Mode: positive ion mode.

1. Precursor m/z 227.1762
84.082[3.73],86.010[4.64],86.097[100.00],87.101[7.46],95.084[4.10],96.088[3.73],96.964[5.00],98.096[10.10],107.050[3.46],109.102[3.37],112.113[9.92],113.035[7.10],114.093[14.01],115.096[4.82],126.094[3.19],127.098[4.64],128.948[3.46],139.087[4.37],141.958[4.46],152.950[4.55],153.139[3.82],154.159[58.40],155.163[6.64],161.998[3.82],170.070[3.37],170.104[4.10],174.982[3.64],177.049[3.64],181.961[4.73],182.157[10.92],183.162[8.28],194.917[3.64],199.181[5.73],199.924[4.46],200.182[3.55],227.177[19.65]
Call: C12H23N2O2+; most likely C12H22N2O2 as [M+H]+. No structure assigned. Confidence 0.92. RT 2.6 min.
Structure candidates for C12H22N2O2 [M+H]+, most likely first: Cyclo(L-leucyl-leucyl), CC(C)CC1NC(=O)C(CC(C)C)NC1=O (0.51) | Cyclo-(Leu-Ile), CCC(C)C1N=C(O)C(CC(C)C)N=C1O (0.04) | other (0.45)
Peaks: m/z 86.097 C5H12N+ (C7H11NO2 lost) | m/z 98.096 C6H12N+ (C6H11NO2 lost) | m/z 112.113 C7H14N+ (C5H9NO2 lost) | m/z 113.035 C4H5N2O2+ (C8H18 lost) | m/z 139.087 C7H11N2O+ (C5H12O lost) | m/z 154.159 C10H20N+ (C2H3NO2 lost) | m/z 199.181 C11H23N2O+ (CO lost) | m/z 227.177 C12H23N2O2+ precursor

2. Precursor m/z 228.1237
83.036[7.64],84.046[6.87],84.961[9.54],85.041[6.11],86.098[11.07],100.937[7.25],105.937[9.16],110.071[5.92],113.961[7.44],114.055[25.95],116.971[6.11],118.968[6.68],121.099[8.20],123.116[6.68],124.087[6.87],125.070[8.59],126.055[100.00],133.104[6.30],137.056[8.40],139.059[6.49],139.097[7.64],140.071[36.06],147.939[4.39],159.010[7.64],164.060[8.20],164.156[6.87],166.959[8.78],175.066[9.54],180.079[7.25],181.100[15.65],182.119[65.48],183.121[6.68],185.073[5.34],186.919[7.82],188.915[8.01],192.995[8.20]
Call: The ion is C11H18NO4+. Confidence 0.96. RT 2.5 min.
Peaks: m/z 114.055 C5H8NO2+ (C6H10O2 lost) | m/z 126.055 C6H8NO2+ (C5H10O2 lost) | m/z 140.071 C7H10NO2+ (C4H8O2 lost)

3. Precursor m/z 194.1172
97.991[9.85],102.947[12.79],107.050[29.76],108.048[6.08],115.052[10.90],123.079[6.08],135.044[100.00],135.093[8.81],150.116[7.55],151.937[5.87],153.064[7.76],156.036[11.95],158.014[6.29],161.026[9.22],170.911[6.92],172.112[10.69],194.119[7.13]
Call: The ion is C11H16NO2+. Confidence 0.98. RT 2.5 min.
Peaks: m/z 107.050 C7H7O+ (C4H9NO lost) | m/z 135.044 C8H7O2+ (C3H9N lost) | m/z 194.119 C11H16NO2+ precursor

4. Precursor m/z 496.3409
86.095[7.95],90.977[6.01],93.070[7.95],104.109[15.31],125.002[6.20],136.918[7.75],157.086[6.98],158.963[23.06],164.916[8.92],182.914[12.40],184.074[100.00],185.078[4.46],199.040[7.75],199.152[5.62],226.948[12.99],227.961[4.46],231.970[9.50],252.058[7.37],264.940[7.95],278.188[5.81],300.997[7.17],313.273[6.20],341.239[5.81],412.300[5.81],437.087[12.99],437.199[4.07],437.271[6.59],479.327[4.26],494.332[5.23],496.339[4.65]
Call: The ion is C24H51NO7P+. Confidence 0.99. RT 5.6 min.
Peaks: m/z 93.070 C7H9+ | m/z 157.086 C8H13O3+ | m/z 184.074 C5H15NO4P+ | m/z 278.188 C13H29NO3P+ | m/z 313.273 C19H37O3+ (C5H14NO4P lost) | m/z 412.300 C23H43NO3P+ (CH8O4 lost)

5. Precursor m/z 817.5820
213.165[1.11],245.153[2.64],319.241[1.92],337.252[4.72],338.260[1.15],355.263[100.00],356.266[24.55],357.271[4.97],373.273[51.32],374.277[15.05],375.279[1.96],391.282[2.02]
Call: The ion is C48H81O10+. Confidence 1.00. RT 4.3 min.
Peaks: m/z 337.252 C24H33O+ | m/z 355.263 C24H35O2+ | m/z 373.273 C24H37O3+

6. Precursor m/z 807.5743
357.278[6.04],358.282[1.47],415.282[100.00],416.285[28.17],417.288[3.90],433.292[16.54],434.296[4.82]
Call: The ion is C48H80NaO8+. Likely class: Steroids and steroid derivatives. Confidence 0.97. RT 5.3 min.
Peaks: m/z 433.292 C24H42NaO5+

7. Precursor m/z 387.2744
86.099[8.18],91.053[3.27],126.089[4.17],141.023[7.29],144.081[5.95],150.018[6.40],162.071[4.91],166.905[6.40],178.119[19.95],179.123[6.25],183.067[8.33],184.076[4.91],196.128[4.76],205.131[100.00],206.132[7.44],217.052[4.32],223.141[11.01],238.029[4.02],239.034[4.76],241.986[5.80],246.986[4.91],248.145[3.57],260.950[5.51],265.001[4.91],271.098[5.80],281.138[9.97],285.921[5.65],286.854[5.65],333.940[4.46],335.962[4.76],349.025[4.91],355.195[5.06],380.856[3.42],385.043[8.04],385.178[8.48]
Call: No confident match or formula. RT 2.8 min.

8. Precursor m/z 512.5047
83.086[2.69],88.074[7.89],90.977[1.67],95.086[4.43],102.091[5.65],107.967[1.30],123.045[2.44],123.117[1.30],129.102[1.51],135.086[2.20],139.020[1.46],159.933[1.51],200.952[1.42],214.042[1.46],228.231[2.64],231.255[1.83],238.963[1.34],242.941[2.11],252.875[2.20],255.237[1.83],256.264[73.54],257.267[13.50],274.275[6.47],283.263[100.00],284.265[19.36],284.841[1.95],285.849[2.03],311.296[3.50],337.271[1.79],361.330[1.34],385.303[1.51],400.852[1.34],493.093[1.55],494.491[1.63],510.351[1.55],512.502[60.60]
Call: The ion is C32H66NO3+. Confidence 0.99. RT 6.2 min.
Peaks: m/z 95.086 C7H11+ | m/z 102.091 C5H12NO+ | m/z 256.264 C16H34NO+ | m/z 274.275 C16H36NO2+ | m/z 283.263 C18H35O2+ | m/z 512.502 C32H66NO3+ precursor

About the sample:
Organism or sample type: Prevotella bivia
Acquired on: maXis
Time: 72 h anaerobic incubation
Extract: methanol
Method: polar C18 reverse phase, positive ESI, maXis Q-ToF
Strain: Prevotella bivia DNF00650
Material: bacterial culture
Medium: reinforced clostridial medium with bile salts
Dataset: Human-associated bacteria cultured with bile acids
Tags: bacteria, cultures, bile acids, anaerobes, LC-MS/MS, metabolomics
